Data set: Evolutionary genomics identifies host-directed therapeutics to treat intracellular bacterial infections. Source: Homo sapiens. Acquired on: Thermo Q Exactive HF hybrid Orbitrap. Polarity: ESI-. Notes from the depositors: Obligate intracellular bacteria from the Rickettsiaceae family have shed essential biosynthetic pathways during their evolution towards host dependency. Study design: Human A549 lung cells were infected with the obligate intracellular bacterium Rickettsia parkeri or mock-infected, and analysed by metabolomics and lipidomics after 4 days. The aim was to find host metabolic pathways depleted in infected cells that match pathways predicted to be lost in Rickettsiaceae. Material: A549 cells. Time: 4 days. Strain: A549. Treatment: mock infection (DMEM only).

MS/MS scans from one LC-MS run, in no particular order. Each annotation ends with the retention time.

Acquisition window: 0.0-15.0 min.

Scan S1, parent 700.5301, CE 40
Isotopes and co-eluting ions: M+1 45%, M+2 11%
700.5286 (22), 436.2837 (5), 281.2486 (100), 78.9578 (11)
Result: Ion formula C39H75NO7P-; adduct and structure open. Class: Glycerophospholipids. Estimated probability 1.00. It comes off at 6.36 min.
Peaks: 281.2486 = C18H33O2-; 436.2837 = C21H43NO6P-; 700.5286 = C39H75NO7P- (precursor)

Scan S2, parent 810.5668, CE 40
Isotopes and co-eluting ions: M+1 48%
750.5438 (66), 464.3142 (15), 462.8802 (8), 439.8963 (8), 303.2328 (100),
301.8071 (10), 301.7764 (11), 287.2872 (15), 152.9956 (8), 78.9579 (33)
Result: Likely formula C44H80NO7P ([M+HCOO]-, ion C45H81NO9P-). Class: Glycerophospholipids. Estimated probability 0.94. It comes off at 5.52 min.
Peaks: 152.9956 = C3H6O5P-; 303.2328 = C20H31O2-; 464.3142 = C23H47NO6P-; 750.5438 = C43H77NO7P- (loss of C2H4O2)

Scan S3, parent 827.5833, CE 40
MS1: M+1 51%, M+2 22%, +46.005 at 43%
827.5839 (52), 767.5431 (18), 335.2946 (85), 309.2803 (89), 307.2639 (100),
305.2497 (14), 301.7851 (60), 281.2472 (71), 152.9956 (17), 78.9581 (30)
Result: Fragments are those of a phosphatidylglycerol (or its isomer BMP). Mass fits PG 40:3, C46H85O10P, as [M-H]-. It comes off at 5.22 min.
Peaks: 78.9581 = O3P-; 152.9956 = C3H6O5P-; 307.2639 = C20H35O2-; 309.2803 = C20H37O2-; 335.2946 = C22H39O2-; 827.5839 = C46H84O10P- (precursor)

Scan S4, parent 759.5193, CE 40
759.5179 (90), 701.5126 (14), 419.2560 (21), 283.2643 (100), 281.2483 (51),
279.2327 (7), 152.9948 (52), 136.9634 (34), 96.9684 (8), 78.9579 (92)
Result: Likely formula C41H77O10P ([M-H]-, ion C41H76O10P-). Class: Glycerophospholipids. Estimated probability 0.94. It comes off at 5.13 min.
Peaks: 152.9948 = C3H6O5P-; 279.2327 = C18H31O2-; 281.2483 = C18H33O2-; 283.2643 = C18H35O2-; 419.2560 = C21H40O6P-; 701.5126 = C39H74O8P- (loss of C2H2O2); 759.5179 = C41H76O10P- (precursor)

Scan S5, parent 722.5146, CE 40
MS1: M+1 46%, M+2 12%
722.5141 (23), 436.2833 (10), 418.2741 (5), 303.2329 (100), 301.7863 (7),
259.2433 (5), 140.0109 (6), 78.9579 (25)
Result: Ion formula C41H73NO7P-; adduct and structure open. Class: Glycerophospholipids. Estimated probability 1.00. It comes off at 5.74 min.
Peaks: 140.0109 = C2H7NO4P-; 259.2433 = C19H31-; 303.2329 = C20H31O2-; 436.2833 = C21H43NO6P-; 722.5141 = C41H73NO7P- (precursor)

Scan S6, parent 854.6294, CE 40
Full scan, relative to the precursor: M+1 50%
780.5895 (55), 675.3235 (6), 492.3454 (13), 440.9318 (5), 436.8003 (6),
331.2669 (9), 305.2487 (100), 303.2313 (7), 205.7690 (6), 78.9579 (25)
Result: Likely formula C46H86NO7P ([M+CH3COO]-, ion C48H89NO9P-). Estimated probability 0.92. It comes off at 6.21 min.
Peaks: 305.2487 = C20H33O2-; 492.3454 = C25H51NO6P-; 780.5895 = C45H83NO7P- (loss of C3H6O2)

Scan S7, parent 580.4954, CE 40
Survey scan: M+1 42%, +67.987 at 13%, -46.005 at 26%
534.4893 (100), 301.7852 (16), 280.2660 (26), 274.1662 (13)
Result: Ion formula C35H66NO5-; adduct and structure open. Estimated probability 1.00. It comes off at 5.36 min.
Peaks: 274.1662 = C13H24NO5-; 534.4893 = C34H64NO3- (loss of CH2O2)

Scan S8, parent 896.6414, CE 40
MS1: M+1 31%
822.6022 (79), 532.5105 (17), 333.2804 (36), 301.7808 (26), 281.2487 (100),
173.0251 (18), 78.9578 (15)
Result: Level 3: PC 18:1_22:3 | C48H88NO8P | [M+CH3COO]-. Double-bond positions are not determined. It comes off at 6.28 min.
Peaks: 281.2487 = C18H33O2-; 333.2804 = C22H37O2-; 532.5105 = C35H66NO2-; 822.6022 = C47H85NO8P- (loss of C3H6O2)

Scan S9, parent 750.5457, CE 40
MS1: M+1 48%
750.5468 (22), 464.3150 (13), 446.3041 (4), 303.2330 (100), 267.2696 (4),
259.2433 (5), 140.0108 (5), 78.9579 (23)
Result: Ion formula C43H77NO7P-; adduct and structure open. Estimated probability 1.00. It comes off at 6.39 min.
Peaks: 140.0108 = C2H7NO4P-; 259.2433 = C19H31-; 267.2696 = C18H35O-; 303.2330 = C20H31O2-; 446.3041 = C23H45NO5P-; 464.3150 = C23H47NO6P-; 750.5468 = C43H77NO7P- (precursor)

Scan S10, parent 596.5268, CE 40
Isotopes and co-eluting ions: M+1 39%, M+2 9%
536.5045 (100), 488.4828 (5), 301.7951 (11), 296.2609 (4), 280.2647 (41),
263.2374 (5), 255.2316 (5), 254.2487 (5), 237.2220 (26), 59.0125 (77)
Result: Ion formula C36H70NO5-; adduct and structure open. Estimated probability 1.00. It comes off at 5.98 min.
Peaks: 237.2220 = C16H29O-; 254.2487 = C16H32NO-; 263.2374 = C18H31O-; 280.2647 = C18H34NO-; 488.4828 = C33H62NO-; 536.5045 = C34H66NO3- (loss of C2H4O2)

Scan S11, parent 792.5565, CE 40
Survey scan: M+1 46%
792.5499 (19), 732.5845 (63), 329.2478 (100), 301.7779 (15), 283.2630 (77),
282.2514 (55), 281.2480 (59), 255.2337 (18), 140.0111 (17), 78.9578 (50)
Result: Level 3: PE 18:0_22:5 | C45H80NO8P | [M-H]-. It comes off at 6.33 min.
Peaks: 140.0111 = C2H7NO4P-; 281.2480 = C18H33O2-; 283.2630 = C18H35O2-; 329.2478 = C22H33O2-; 792.5499 = C45H79NO8P- (precursor)

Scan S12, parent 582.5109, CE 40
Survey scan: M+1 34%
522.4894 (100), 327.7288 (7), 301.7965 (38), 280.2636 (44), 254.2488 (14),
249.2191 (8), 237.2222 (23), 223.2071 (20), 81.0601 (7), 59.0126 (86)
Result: Ion formula C35H68NO5-; adduct and structure open. Class: Sphingolipids. Estimated probability 1.00. It comes off at 5.59 min.
Peaks: 223.2071 = C15H27O-; 237.2222 = C16H29O-; 254.2488 = C16H32NO-; 280.2636 = C18H34NO-; 522.4894 = C33H64NO3- (loss of C2H4O2)

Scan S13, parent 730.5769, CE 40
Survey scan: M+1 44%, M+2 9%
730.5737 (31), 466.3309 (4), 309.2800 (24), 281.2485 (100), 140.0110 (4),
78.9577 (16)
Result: Likely formula C41H82NO7P ([M-H]-, ion C41H81NO7P-). Class: Glycerophospholipids. Estimated probability 0.99. It comes off at 7.17 min.
Peaks: 140.0110 = C2H7NO4P-; 281.2485 = C18H33O2-; 309.2800 = C20H37O2-; 466.3309 = C23H49NO6P-; 730.5737 = C41H81NO7P- (precursor)

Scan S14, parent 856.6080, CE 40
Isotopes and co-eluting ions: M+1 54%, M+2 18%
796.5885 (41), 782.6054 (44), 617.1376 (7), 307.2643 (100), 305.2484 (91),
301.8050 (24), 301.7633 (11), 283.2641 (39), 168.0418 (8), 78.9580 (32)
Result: Level 3: PC 18:0_20:3 | C46H86NO8P | [M+HCOO]-. Double-bond positions are not determined. It comes off at 6.45 min.
Peaks: 78.9580 = O3P-; 283.2641 = C18H35O2-; 305.2484 = C20H33O2-; 307.2643 = C20H35O2-; 782.6054 = C45H85NO7P- (loss of C2H2O3)

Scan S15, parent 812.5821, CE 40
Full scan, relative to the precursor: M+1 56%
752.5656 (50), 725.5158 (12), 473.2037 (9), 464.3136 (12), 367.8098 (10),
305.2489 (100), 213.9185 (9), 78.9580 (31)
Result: Likely formula C44H82NO7P ([M+HCOO]-, ion C45H83NO9P-). Estimated probability 0.94. It comes off at 6.04 min.
Peaks: 78.9580 = O3P-; 305.2489 = C20H33O2-; 464.3136 = C23H47NO6P-; 725.5158 = C44H72NO5P-•

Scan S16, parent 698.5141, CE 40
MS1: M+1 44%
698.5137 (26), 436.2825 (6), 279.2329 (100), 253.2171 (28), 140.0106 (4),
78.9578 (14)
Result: Likely formula C39H74NO7P ([M-H]-, ion C39H73NO7P-). Estimated probability 1.00. It comes off at 5.87 min.
Peaks: 253.2171 = C16H29O2-; 279.2329 = C18H31O2-; 436.2825 = C21H43NO6P-; 698.5137 = C39H73NO7P- (precursor)

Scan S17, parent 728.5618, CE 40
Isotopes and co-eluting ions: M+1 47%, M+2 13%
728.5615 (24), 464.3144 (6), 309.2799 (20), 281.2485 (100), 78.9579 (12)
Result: Ion formula C41H79NO7P-; adduct and structure open. Estimated probability 1.00. It comes off at 7.02 min.
Peaks: 281.2485 = C18H33O2-; 309.2799 = C20H37O2-; 464.3144 = C23H47NO6P-; 728.5615 = C41H79NO7P- (precursor)

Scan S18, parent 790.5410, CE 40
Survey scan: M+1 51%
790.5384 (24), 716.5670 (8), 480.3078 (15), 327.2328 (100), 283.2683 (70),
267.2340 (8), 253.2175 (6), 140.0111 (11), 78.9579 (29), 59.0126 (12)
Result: Likely formula C45H78NO8P ([M-H]-, ion C45H77NO8P-). Class: Glycerophospholipids. Estimated probability 0.98. It comes off at 5.94 min.
Peaks: 140.0111 = C2H7NO4P-; 253.2175 = C16H29O2-; 327.2328 = C22H31O2-; 480.3078 = C23H47NO7P-; 790.5384 = C45H77NO8P- (precursor)

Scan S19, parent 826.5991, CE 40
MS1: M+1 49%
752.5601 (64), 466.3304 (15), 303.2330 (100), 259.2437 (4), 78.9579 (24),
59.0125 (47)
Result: Likely formula C44H82NO7P ([M+CH3COO]-, ion C46H85NO9P-). Class: Glycerophospholipids. Estimated probability 0.97. It comes off at 5.65 min.
Peaks: 259.2437 = C19H31-; 303.2330 = C20H31O2-; 466.3304 = C23H49NO6P-; 752.5601 = C43H79NO7P- (loss of C3H6O2)

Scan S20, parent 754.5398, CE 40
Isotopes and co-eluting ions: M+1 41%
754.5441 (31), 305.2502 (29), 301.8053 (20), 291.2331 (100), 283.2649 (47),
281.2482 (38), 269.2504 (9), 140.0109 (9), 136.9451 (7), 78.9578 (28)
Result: [M-H]- of PE 18:0_19:3, C42H78NO8P (rule-based lipid annotation). It comes off at 6.23 min.
Peaks: 140.0109 = C2H7NO4P-; 281.2482 = C18H33O2-; 283.2649 = C18H35O2-; 291.2331 = C19H31O2-; 754.5441 = C42H77NO8P- (precursor)

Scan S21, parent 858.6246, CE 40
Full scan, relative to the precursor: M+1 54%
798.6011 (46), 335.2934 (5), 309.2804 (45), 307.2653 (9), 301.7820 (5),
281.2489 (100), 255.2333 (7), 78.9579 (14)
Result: PC 18:1_20:1, C46H88NO8P, [M+HCOO]-; phosphatidylcholine by its class-specific fragments. It comes off at 6.60 min.
Peaks: 255.2333 = C16H31O2-; 281.2489 = C18H33O2-; 309.2804 = C20H37O2-; 798.6011 = C45H85NO8P- (loss of C2H4O2)

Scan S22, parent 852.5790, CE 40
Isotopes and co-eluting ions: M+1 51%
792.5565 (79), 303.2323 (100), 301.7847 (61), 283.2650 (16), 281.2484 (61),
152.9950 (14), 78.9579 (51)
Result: Head-group and chain ions give phosphatidylcholine: PC 18:1_20:4, C46H82NO8P, [M+HCOO]-. It comes off at 5.32 min.
Peaks: 152.9950 = C3H6O5P-; 281.2484 = C18H33O2-; 303.2323 = C20H31O2-

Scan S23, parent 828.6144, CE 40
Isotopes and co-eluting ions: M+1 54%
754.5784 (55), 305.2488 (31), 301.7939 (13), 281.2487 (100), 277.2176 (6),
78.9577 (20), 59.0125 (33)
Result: Likely formula C44H84NO7P ([M+CH3COO]-, ion C46H87NO9P-). Class: Glycerophospholipids. Estimated probability 0.93. It comes off at 6.19 min.
Peaks: 277.2176 = C18H29O2-; 281.2487 = C18H33O2-; 305.2488 = C20H33O2-

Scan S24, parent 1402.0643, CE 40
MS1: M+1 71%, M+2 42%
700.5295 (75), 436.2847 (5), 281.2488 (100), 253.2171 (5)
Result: Ion formula C78H151N2O14P2-; adduct and structure open. Class: Glycerophospholipids. Another ion of the same compound would help confirm this. Estimated probability 0.98. It comes off at 6.38 min.
Peaks: 253.2171 = C16H29O2-; 281.2488 = C18H33O2-; 436.2847 = C28H38NO3-

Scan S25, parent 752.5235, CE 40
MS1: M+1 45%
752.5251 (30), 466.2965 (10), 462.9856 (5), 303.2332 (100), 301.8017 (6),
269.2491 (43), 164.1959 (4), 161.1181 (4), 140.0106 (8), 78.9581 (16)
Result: Lipid: PE 17:0_20:4 (C42H76NO8P, [M-H]-). It comes off at 5.76 min.
Peaks: 78.9581 = O3P-; 161.1181 = C8H17O3-; 269.2491 = C17H33O2-; 303.2332 = C20H31O2-; 752.5251 = C42H75NO8P- (precursor)

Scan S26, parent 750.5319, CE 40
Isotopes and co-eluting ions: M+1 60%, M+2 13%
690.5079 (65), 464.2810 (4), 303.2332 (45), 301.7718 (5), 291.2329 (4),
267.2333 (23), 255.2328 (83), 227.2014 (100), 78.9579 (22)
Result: phosphatidylcholine; PC 14:0_16:0; C38H76NO8P; [M+HCOO]-. It comes off at 5.15 min.
Peaks: 227.2014 = C14H27O2-; 255.2328 = C16H31O2-; 267.2333 = C17H31O2-; 291.2329 = C19H31O2-; 303.2332 = C20H31O2-; 690.5079 = C37H73NO8P- (loss of C2H4O2)

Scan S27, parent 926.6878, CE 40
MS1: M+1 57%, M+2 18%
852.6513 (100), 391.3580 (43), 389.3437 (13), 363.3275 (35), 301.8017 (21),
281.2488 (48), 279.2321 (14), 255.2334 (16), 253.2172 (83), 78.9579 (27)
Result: phosphatidylcholine; PC 42:3; C50H94NO8P; [M+CH3COO]-. It comes off at 7.35 min.
Peaks: 253.2172 = C16H29O2-; 255.2334 = C16H31O2-; 279.2321 = C18H31O2-; 281.2488 = C18H33O2-; 363.3275 = C24H43O2-; 391.3580 = C26H47O2-

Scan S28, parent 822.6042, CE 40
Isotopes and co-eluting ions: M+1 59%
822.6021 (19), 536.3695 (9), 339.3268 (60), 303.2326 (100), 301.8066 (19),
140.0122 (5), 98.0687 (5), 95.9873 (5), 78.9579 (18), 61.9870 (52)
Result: Level 3: PE 20:4_22:0 | C47H86NO8P | [M-H]-. It comes off at 7.40 min.
Peaks: 140.0122 = C2H7NO4P-; 303.2326 = C20H31O2-; 339.3268 = C22H43O2-; 822.6021 = C47H85NO8P- (precursor)

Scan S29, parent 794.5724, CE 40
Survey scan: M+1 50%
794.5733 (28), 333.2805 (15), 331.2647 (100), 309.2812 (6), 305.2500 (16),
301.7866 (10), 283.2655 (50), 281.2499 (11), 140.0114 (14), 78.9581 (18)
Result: Fragments are those of a phosphatidylethanolamine. Mass fits PE 18:0_22:4, C45H82NO8P, as [M-H]-. It comes off at 6.55 min.
Peaks: 78.9581 = O3P-; 140.0114 = C2H7NO4P-; 331.2647 = C22H35O2-; 333.2805 = C22H37O2-; 794.5733 = C45H81NO8P- (precursor)

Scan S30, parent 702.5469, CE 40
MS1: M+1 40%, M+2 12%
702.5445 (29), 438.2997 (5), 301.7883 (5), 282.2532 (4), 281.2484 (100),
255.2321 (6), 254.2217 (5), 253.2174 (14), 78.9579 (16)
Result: Likely formula C39H78NO7P ([M-H]-, ion C39H77NO7P-). Class: Glycerophospholipids. Estimated probability 0.98. It comes off at 6.51 min.
Peaks: 253.2174 = C16H29O2-; 255.2321 = C16H31O2-; 281.2484 = C18H33O2-; 438.2997 = C21H45NO6P-; 702.5445 = C39H77NO7P- (precursor)

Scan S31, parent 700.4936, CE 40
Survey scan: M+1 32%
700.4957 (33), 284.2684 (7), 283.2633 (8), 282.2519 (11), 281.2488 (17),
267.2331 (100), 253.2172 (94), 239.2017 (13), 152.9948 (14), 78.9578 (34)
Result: Level 3: PE 16:1_17:1 | C38H72NO8P | [M-H]-. Chain lengths come from the fragments; sn-positions and double-bond positions are open. It comes off at 5.15 min.
Peaks: 152.9948 = C3H6O5P-; 239.2017 = C15H27O2-; 253.2172 = C16H29O2-; 267.2331 = C17H31O2-; 281.2488 = C18H33O2-; 283.2633 = C18H35O2-; 700.4957 = C38H71NO8P- (precursor)

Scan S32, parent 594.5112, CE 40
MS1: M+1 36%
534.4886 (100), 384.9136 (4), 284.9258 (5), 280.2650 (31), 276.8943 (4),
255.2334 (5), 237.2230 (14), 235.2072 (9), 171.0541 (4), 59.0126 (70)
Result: Ion formula C36H68NO5-; adduct and structure open. Estimated probability 1.00. It comes off at 5.34 min.
Peaks: 235.2072 = C16H27O-; 237.2230 = C16H29O-; 255.2334 = C16H31O2-; 280.2650 = C18H34NO-; 534.4886 = C34H64NO3- (loss of C2H4O2)

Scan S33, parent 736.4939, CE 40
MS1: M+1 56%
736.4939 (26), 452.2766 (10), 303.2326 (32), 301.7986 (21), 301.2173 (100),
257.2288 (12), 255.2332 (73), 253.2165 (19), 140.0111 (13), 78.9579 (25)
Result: Head-group and chain ions give phosphatidylethanolamine: PE 16:0_20:5, C41H72NO8P, [M-H]-. It comes off at 4.99 min.
Peaks: 140.0111 = C2H7NO4P-; 253.2165 = C16H29O2-; 255.2332 = C16H31O2-; 301.2173 = C20H29O2-; 303.2326 = C20H31O2-; 452.2766 = C21H43NO7P-; 736.4939 = C41H71NO8P- (precursor)

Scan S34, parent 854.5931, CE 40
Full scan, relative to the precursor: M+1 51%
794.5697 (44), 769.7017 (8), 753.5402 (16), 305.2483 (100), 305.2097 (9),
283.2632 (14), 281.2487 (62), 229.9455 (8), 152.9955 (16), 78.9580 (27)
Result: Head-group and chain ions give phosphatidylcholine: PC 18:1_20:3, C46H84NO8P, [M+HCOO]-. It comes off at 5.81 min.
Peaks: 78.9580 = O3P-; 152.9955 = C3H6O5P-; 281.2487 = C18H33O2-; 283.2632 = C18H35O2-; 305.2483 = C20H33O2-; 794.5697 = C45H81NO8P- (loss of C2H4O2)

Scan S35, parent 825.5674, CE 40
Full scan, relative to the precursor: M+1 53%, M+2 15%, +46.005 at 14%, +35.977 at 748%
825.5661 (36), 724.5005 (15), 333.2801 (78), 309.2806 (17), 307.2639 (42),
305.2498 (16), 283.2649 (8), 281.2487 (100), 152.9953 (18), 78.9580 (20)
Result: Fragments are those of a phosphatidylglycerol (or its isomer BMP). Mass fits PG 40:4, C46H83O10P, as [M-H]-. It comes off at 4.90 min.
Peaks: 152.9953 = C3H6O5P-; 281.2487 = C18H33O2-; 283.2649 = C18H35O2-; 307.2639 = C20H35O2-; 333.2801 = C22H37O2-; 825.5661 = C46H82O10P- (precursor)

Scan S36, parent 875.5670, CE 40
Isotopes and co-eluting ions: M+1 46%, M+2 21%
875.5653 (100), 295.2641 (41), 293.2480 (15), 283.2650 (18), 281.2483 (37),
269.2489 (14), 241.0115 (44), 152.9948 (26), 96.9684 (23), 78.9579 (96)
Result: Level 3: PI 37:2 | C46H85O13P | [M-H]-. It comes off at 5.14 min.
Peaks: 152.9948 = C3H6O5P-; 241.0115 = C6H10O8P-; 269.2489 = C17H33O2-; 281.2483 = C18H33O2-; 293.2480 = C19H33O2-; 295.2641 = C19H35O2-; 875.5653 = C46H84O13P- (precursor)

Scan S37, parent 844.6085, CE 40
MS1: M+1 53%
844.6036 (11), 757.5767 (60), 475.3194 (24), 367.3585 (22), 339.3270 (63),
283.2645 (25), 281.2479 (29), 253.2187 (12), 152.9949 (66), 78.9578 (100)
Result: phosphatidylserine; PS 18:1_22:0; C46H88NO10P; [M-H]-. It comes off at 6.66 min.
Peaks: 152.9949 = C3H6O5P-; 281.2479 = C18H33O2-; 283.2645 = C18H35O2-; 339.3270 = C22H43O2-; 367.3585 = C24H47O2-; 475.3194 = C25H48O6P-; 844.6036 = C46H87NO10P- (precursor)
